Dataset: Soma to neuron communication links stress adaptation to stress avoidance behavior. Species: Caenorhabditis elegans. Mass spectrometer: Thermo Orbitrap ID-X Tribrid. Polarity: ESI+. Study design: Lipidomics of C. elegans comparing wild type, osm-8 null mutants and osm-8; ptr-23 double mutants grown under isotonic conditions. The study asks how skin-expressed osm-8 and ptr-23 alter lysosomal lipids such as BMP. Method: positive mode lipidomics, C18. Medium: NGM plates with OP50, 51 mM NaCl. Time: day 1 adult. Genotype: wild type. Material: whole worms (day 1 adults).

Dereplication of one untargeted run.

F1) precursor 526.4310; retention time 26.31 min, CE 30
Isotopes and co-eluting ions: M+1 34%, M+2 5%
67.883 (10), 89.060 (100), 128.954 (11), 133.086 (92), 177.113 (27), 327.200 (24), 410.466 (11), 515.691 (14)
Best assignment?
Likely formula C27H56O8 ([M+NH4]+, ion C27H60NO8+). Likely class: Organooxygen compounds. Confidence 0.96.
Possible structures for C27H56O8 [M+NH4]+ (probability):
  CCCCCCCCCCCCCOCCOCCOCCOCCOCCOCCOCCO: 0.19
  CCCCCCCCCCCC(C)OCCOCCOCCOCCOCCOCCOCCO (in silico): 0.10
  something else: 0.71
Peaks:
  m/z 327.200 C14H31O8+

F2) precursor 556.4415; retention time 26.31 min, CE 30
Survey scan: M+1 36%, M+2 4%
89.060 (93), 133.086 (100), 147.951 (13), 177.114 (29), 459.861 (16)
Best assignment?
The ion is C28H62NO9+. Likely class: Organooxygen compounds. Confidence 1.00.
Peaks:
  m/z 89.060 C4H9O2+
  m/z 133.086 C6H13O3+
  m/z 177.114 C11H15NO+•

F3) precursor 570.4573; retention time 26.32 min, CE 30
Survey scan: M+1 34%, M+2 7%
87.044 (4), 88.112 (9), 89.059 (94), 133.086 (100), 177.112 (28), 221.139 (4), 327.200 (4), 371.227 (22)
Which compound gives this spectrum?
Likely formula C29H60O9 ([M+NH4]+, ion C29H64NO9+). Likely class: Organooxygen compounds. Confidence 0.95.
Possible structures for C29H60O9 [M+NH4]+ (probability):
  CCCCCCCCCCCC(C)OCCOCCOCCOCCOCCOCCOCCOCCO: 0.26
  CCCCCCCCCCCCCOCCOCCOCCOCCOCCOCCOCCOCCO: 0.14
  CCCCCCCCCCC(CC)OCCOCCOCCOCCOCCOCCOCCOCCO (in silico): 0.04
  CCCCCCC(CCCCCC)OCCOCCOCCOCCOCCOCCOCCOCCO (in silico): 0.03
  something else: 0.53
Peaks:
  m/z 87.044 C4H7O2+
  m/z 89.059 C4H9O2+
  m/z 133.086 C6H13O3+
  m/z 177.112 C8H17O4+
  m/z 327.200 C14H31O8+
  m/z 371.227 C16H35O9+

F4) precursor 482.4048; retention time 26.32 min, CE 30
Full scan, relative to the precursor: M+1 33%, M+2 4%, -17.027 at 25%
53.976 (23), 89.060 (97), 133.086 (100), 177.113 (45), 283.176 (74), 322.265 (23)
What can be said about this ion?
Likely formula C25H52O7 ([M+NH4]+, ion C25H56NO7+). Likely class: Organooxygen compounds. Confidence 0.92.
Possible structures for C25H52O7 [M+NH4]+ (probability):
  CCCCCCCCCCCCCOCCOCCOCCOCCOCCOCCO: 0.28
  CCCCCCCCCCCC(C)OCCOCCOCCOCCOCCOCCO (in silico): 0.06
  something else: 0.66

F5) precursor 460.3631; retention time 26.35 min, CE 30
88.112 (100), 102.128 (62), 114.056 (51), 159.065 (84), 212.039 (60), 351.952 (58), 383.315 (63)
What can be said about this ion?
The ion is C25H50NO6+. Confidence 0.96.
Peaks:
  m/z 159.065 C7H11O4+
  m/z 383.315 C23H43O4+ (C2H7NO2 lost)

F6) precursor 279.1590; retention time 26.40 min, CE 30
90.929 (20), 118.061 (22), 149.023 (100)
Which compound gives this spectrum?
The ion is C16H23O4+. Likely class: Benzene and substituted derivatives. Confidence 0.95.
Possible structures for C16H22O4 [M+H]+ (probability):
  Diisobutyl phthalate, CC(C)COC(=O)c1ccccc1C(=O)OCC(C)C: 0.30
  Dibutyl phthalate, CCCCOC(=O)c1ccccc1C(=O)OCCCC: 0.04
  Octyl hydrogen phthalate, CCCCCCCCOC(=O)c1ccccc1C(=O)O: 0.03
  something else: 0.63
Peaks:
  m/z 149.023 C8H5O3+

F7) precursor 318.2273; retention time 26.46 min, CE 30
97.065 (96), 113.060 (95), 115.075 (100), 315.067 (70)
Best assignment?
The ion is C16H32NO5+. Confidence 0.97.
Peaks:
  m/z 97.065 C6H9O+
  m/z 113.060 C6H9O2+
  m/z 115.075 C6H11O2+

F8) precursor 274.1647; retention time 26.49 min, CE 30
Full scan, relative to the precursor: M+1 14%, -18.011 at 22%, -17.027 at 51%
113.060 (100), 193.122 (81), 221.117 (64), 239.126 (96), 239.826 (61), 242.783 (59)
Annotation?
Likely formula C13H20O5 ([M+NH4]+, ion C13H24NO5+). Confidence 0.93.
Peaks:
  m/z 113.060 C6H9O2+
  m/z 193.122 C12H17O2+ (CH7NO3 lost)
  m/z 221.117 C13H17O3+ (2 H2O + NH3 lost)
  m/z 239.126 C13H19O4+ (H2O + NH3 lost)

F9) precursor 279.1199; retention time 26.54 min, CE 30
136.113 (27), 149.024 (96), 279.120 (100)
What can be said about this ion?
Likely formula C13H20O5 ([M+Na]+, ion C13H20NaO5+). Another ion of the same compound would help confirm this. Confidence 0.90.
Peaks:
  m/z 149.024 C8H5O3+
  m/z 279.120 C13H20NaO5+ precursor

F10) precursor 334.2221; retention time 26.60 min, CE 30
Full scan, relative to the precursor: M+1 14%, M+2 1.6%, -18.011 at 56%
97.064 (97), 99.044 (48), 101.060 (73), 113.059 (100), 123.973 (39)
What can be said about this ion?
The ion is C16H32NO6+. Confidence 0.93.
Possible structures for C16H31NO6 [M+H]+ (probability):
  CNC1C(C)OC(OC2C(C)OC(OC)CC2OC)CC1OC: 0.10
  something else: 0.90
Peaks:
  m/z 97.064 C6H9O+
  m/z 99.044 C5H7O2+
  m/z 101.060 C5H9O2+
  m/z 113.059 C6H9O2+

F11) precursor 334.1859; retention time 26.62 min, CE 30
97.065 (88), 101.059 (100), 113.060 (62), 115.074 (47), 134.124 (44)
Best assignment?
The ion is C15H28NO7+. Confidence 0.93.
Peaks:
  m/z 97.065 C6H9O+
  m/z 101.059 C5H9O2+
  m/z 113.060 C6H9O2+
  m/z 115.074 C6H11O2+

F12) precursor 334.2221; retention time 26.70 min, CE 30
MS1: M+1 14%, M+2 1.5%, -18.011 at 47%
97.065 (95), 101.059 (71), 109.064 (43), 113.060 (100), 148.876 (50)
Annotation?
The ion is C16H32NO6+. Confidence 0.97.
Possible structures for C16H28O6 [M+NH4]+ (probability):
  CCCCOC1C(C2COC(C)(C)O2)OC2OC(C)(C)OC21: 0.10
  something else: 0.90
Peaks:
  m/z 97.065 C6H9O+
  m/z 101.059 C5H9O2+
  m/z 109.064 C7H9O+
  m/z 113.060 C6H9O2+

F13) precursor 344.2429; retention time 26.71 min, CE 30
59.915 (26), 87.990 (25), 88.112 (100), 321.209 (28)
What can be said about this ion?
The ion is C18H34NO5+. Confidence 0.95.
Peaks:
  m/z 88.112 C5H14N+

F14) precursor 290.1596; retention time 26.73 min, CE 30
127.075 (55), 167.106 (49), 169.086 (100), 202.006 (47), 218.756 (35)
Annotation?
The ion is C13H24NO6+. Confidence 0.94.
Possible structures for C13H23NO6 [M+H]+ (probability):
  diethyl 2-[(2S)-4-methyl-1-nitropentan-2-yl]propanedioate, CCOC(=O)C(C(=O)OCC)C(CC(C)C)C[N+](=O)[O-]: 0.28
  something else: 0.72
Peaks:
  m/z 127.075 C7H11O2+
  m/z 167.106 C10H15O2+
  m/z 169.086 C9H13O3+

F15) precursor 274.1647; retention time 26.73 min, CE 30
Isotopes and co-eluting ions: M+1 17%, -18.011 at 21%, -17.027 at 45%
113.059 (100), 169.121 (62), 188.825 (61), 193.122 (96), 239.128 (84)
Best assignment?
The ion is C13H24NO5+. Confidence 0.93.
Peaks:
  m/z 113.059 C6H9O2+
  m/z 169.121 C10H17O2+
  m/z 193.122 C12H17O2+ (CH7NO3 lost)
  m/z 239.128 C13H19O4+ (H2O + NH3 lost)

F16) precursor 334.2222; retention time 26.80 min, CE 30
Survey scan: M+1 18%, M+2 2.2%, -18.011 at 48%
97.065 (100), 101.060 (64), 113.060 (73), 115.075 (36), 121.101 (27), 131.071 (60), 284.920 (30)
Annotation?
The ion is C16H32NO6+. Confidence 0.95.
Peaks:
  m/z 97.065 C6H9O+
  m/z 101.060 C5H9O2+
  m/z 113.060 C6H9O2+
  m/z 115.075 C6H11O2+
  m/z 121.101 C9H13+
  m/z 131.071 C6H11O3+

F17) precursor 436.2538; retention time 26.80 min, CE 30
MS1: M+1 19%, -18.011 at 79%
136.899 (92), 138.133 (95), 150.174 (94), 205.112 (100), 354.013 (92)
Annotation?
No annotation.

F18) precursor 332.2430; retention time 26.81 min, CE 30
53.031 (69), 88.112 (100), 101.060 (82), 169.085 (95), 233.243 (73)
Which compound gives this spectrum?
The ion is C17H34NO5+. Confidence 0.93.
Peaks:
  m/z 88.112 C5H14N+
  m/z 101.060 C5H9O2+
  m/z 169.085 C9H13O3+

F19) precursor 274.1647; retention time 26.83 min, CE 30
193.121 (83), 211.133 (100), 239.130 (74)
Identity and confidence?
The ion is C13H24NO5+. Confidence 0.95.
Possible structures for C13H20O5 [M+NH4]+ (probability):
  Hexylaconitic acid A, CCCCCCC(C(=O)O)=C(CC(=O)O)C(C)=O: 0.15
  CC12CCCC(OC=O)C1(O)CC(C(=O)O)CC2: 0.04
  something else: 0.81
Peaks:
  m/z 193.121 C12H17O2+ (CH7NO3 lost)
  m/z 211.133 C12H19O3+ (CH5NO2 lost)

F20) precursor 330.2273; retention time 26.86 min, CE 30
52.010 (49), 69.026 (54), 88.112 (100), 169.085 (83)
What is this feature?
The ion is C17H32NO5+. Confidence 0.99.
Peaks:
  m/z 88.112 C5H14N+
  m/z 169.085 C9H13O3+

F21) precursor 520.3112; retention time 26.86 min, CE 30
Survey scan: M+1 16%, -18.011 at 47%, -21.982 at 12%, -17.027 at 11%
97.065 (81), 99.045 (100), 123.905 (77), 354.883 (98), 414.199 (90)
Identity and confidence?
Unassigned.

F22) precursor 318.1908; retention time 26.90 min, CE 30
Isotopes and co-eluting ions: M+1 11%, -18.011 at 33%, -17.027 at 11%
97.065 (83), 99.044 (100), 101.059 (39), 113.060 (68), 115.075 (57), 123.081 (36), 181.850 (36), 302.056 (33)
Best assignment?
Best ion formula, uncertain: C15H28NO6+. Confidence 0.87.
Peaks:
  m/z 97.065 C6H9O+
  m/z 99.044 C5H7O2+
  m/z 101.059 C5H9O2+
  m/z 113.060 C6H9O2+
  m/z 115.075 C6H11O2+
